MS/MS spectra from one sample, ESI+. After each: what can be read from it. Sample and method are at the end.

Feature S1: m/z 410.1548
60.0450,0.118 <C2H6NO+>
86.0967,0.215 <C5H12N+>
88.0396,0.587 <C3H6NO2+>
112.0392,0.124 <C5H6NO2+>
120.0805,1.000 <C8H10N+>
136.0753,0.186 <C8H10NO+>
137.0592,0.110 <C8H9O2+>
137.0780,0.096
166.0856,0.485 <C9H12NO2+>
175.0865,0.099 <C10H11N2O+>
200.0703,0.151 <C12H10NO2+>
223.1067,0.126 <C11H15N2O3+>
235.1072,0.193 <C12H15N2O3+>
246.0749,0.108 <C13H12NO4+>
-> Ion C18H24N3O8+, likely [M+H]+ of C18H23N3O8; structure open. (p = 0.96). tR 7.5 min.
Possible structures for C18H23N3O8 [M+H]+ (probability): 0.12 CC(=O)NC(CO)C(=O)NC(CC(=O)O)C(=O)NC(Cc1ccccc1)C(=O)O (in silico) | 0.04 Glu-Asp-Phe, NC(CCC(=O)O)C(=O)NC(CC(=O)O)C(=O)NC(Cc1ccccc1)C(=O)O | 0.84 none of these

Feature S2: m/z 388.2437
70.0656,0.296 <C4H8N+>
72.0812,0.768 <C4H10N+>
84.0447,0.106 <C4H6NO+>
86.0968,1.000 <C5H12N+>
129.1021,0.081 <C6H13N2O+>
146.1172,0.108 <C7H16NO2+>
160.1327,0.691 <C8H18NO2+>
183.1124,0.411 <C9H15N2O2+>
187.0859,0.105 <C11H11N2O+>
197.1283,0.240 <C10H17N2O2+>
200.1386,0.085 <C9H18N3O2+>
201.1230,0.708 <C9H17N2O3+>
215.1387,0.204 <C10H19N2O3+>
230.1284,0.076
-> Ion C18H34N3O6+, likely [M+H]+ of C18H33N3O6; structure open. (p = 0.98). tR 7.5 min.

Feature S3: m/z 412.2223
55.0548,0.015
70.0654,0.018
72.0813,0.338 <C4H10N+>
86.0966,0.016
112.0507,0.012
120.0806,1.000 <C8H10N+>
121.0841,0.073
166.0857,0.067 <C9H12NO2+>
184.0727,0.028
219.1485,0.366 <C13H19N2O+>
220.1522,0.040
247.1436,0.017
267.1487,0.014
313.1537,0.056 <C18H21N2O3+ loss of C5H9NO>
-> Ion C23H30N3O4+, likely [M+H]+ of C23H29N3O4; structure open. (p = 0.99). tR 7.5 min.
Possible structures for C23H29N3O4 [M+H]+ (probability): 0.30 Val-Phe-Phe, CC(C)C(N)C(=O)NC(Cc1ccccc1)C(=O)NC(Cc1ccccc1)C(=O)O | 0.04 Phe-Val-Phe, CC(C)C(NC(=O)C(N)Cc1ccccc1)C(=O)NC(Cc1ccccc1)C(=O)O | 0.66 none of these

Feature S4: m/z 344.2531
70.0655,0.027
72.0812,0.057 <C4H10N+>
86.0967,1.000 <C5H12N+>
87.0999,0.024
91.0544,0.063 <C7H7+>
98.9844,0.047
100.0757,0.063 <C5H10NO+>
157.1331,0.618 <C8H17N2O+>
160.1326,0.512 <C8H18NO2+>
185.1282,0.052 <C9H17N2O2+>
250.1089,0.024
273.2172,0.029
285.0777,0.055
303.0892,0.055
-> Ion C17H34N3O4+, likely [M+H]+ of C17H33N3O4; structure open. Likely class: Polypeptides. (p = 0.97). tR 7.6 min.

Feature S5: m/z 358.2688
70.0657,0.059 <C4H8N+>
72.0813,1.000 <C4H10N+>
86.0968,0.703 <C5H12N+>
130.0499,0.054 <C5H8NO3+>
137.0596,0.073 <C8H9O2+>
146.1175,0.056 <C7H16NO2+>
160.1329,0.494 <C8H18NO2+>
171.1487,0.787 <C9H19N2O+>
172.1524,0.056
185.1648,0.114 <C10H21N2O+>
187.0754,0.075 <C12H11O2+>
199.1436,0.142 <C10H19N2O2+>
199.1804,0.153 <C11H23N2O+>
259.2015,0.078 <C13H27N2O3+ loss of C5H9NO>
-> Ion C18H36N3O4+, likely [M+H]+ of C18H35N3O4; structure open. (p = 0.96). tR 7.6 min.
Possible structures for C18H35N3O4 [M+H]+ (probability): 0.07 CCOC(=O)C(CC(C)C)NC(=O)C(NC(=O)C(N)C(C)C)C(C)C (in silico) | 0.03 CCOC(=O)C(NC(=O)C(NC(=O)C(N)C(C)C)C(C)C)C(C)CC (in silico) | 0.90 none of these

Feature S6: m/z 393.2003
84.0811,1.000 <C5H10N+>
85.0844,0.045
86.0967,0.225 <C5H12N+>
120.0806,0.286 <C8H10N+>
149.0229,0.041 <C8H5O3+>
187.0740,0.036
199.1801,0.042 <C11H23N2O+>
233.1639,0.115 <C14H21N2O+>
246.1116,0.152 <C14H16NO3+>
259.0819,0.057
264.1221,0.148 <C14H18NO4+>
329.1843,0.130 <C19H25N2O3+ loss of CH2O2 + H2O>
347.1947,0.148 <C19H27N2O4+ loss of CH2O2>
393.1992,0.122 <C20H29N2O6+ precursor>
-> Ion C20H29N2O6+, likely [M+H]+ of C20H28N2O6; structure open. (p = 0.84). tR 7.6 min.

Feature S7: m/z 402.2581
70.0656,0.034
72.0812,0.075 <C4H10N+>
84.0448,0.080 <C4H6NO+>
86.0968,1.000 <C5H12N+>
89.0602,0.032
102.0553,0.066 <C4H8NO2+>
112.0507,0.035
129.0658,0.069 <C5H9N2O2+>
160.1328,0.542 <C8H18NO2+>
197.1282,0.346 <C10H17N2O2+>
215.1384,0.596 <C10H19N2O3+>
243.1347,0.058 <C11H19N2O4+>
271.1646,0.056 <C13H23N2O4+>
303.1365,0.056
-> Ion C19H36N3O6+, likely [M+H]+ of C19H35N3O6; structure open. Likely class: Polypeptides. (p = 0.98). tR 7.6 min.

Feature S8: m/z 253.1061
69.0340,0.136 <C4H5O+>
101.0600,0.077 <C5H9O2+>
105.0702,0.079 <C8H9+>
107.0855,0.060 <C8H11+>
119.0490,1.000 <C8H7O+>
137.0593,0.062 <C8H9O2+>
147.0441,0.209 <C9H7O2+>
149.0236,0.128 <C8H5O3+>
150.0262,0.056
161.0593,0.241 <C10H9O2+ loss of C3H8O3>
175.0386,0.062 <C10H7O3+ loss of C3H10O2>
179.0699,0.481 <C10H11O3+ loss of C3H6O2>
208.0600,0.936
209.0640,0.072
-> Ion C13H17O5+, likely [M+H]+ of C13H16O5; structure open. (p = 0.96). tR 7.6 min.

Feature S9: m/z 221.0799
69.0340,0.066 <C4H5O+>
95.0492,0.010
109.0285,0.012
126.0183,0.041
138.0544,0.023
149.0228,1.000 <C8H5O3+ loss of C4H8O>
150.0262,0.044
151.0385,0.011
161.0591,0.026
177.0186,0.013
177.0540,0.117 <C10H9O3+ loss of C2H4O>
179.0332,0.025
196.0599,0.014
207.0280,0.022
-> Composition C12H13O4+; not identified further. (p = 1.00). tR 7.6 min.

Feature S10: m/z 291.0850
189.0542,0.332 <C11H9O3+>
190.0580,0.024
205.0854,0.012
207.0648,0.231 <C11H11O4+ loss of C4H4O2>
208.0686,0.018
217.0853,0.037
231.0646,0.010
233.0438,0.029
245.0802,0.048 <C14H13O4+ loss of CH2O2>
258.0516,0.053
273.0750,1.000 <C15H13O5+ loss of H2O>
274.0783,0.099
291.0854,0.298 <C15H15O6+ precursor>
-> Ion C15H15O6+, likely [M+H]+ of C15H14O6; structure open. (p = 0.99). tR 7.6 min.

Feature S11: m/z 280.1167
57.0705,0.039
149.0228,0.521 <C8H5O3+>
150.0261,0.069
159.0434,0.037
200.0698,0.022
201.0539,0.074 <C12H9O3+ loss of C2H9NO2>
216.1011,0.184 <C13H14NO2+ loss of CH2O2 + H2O>
217.0487,0.032
218.0802,0.144 <C12H12NO3+ loss of C2H6O2>
244.0959,0.081 <C14H14NO3+ loss of 2 H2O>
261.0750,0.047
262.1063,1.000 <C14H16NO4+ loss of H2O>
263.1095,0.102
280.1168,0.227 <C14H18NO5+ precursor>
-> Ion C14H18NO5+, likely [M+H]+ of C14H17NO5; structure open. (p = 0.87). tR 7.7 min.

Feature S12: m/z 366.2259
72.0813,0.385 <C4H10N+>
118.0862,0.299 <C5H12NO2+>
131.0852,1.000 <C10H11+>
133.0281,0.880 <C8H5O2+>
145.1007,0.361 <C11H13+>
149.0593,0.263 <C9H9O2+>
161.0592,0.354 <C10H9O2+>
175.0749,0.149 <C11H11O2+>
187.1477,0.125 <C14H19+>
195.1164,0.167 <C15H15+>
203.1426,0.109 <C14H19O+>
213.1267,0.229
231.1373,0.725 <C15H19O2+>
232.1410,0.097
-> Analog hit: Berkedrimane B | CC(=O)NC(C(=O)OC1CCC(C)(C)C2CC=C3C(=O)OCC3(O)C12C)C(C)C | [M+H]+ | delta -42.0106 | -C2H2O. (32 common, 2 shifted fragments) Formula C20H31NO5, [M+H]+. Likely change: an acetyl group removed. The scaffold is a hypothesis. tR 7.7 min.

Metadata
Listed for the study as a whole: Bacteria, Fungi
Mass spectrometer: Q Exactive Plus
Material: building material coupon swab
Setting: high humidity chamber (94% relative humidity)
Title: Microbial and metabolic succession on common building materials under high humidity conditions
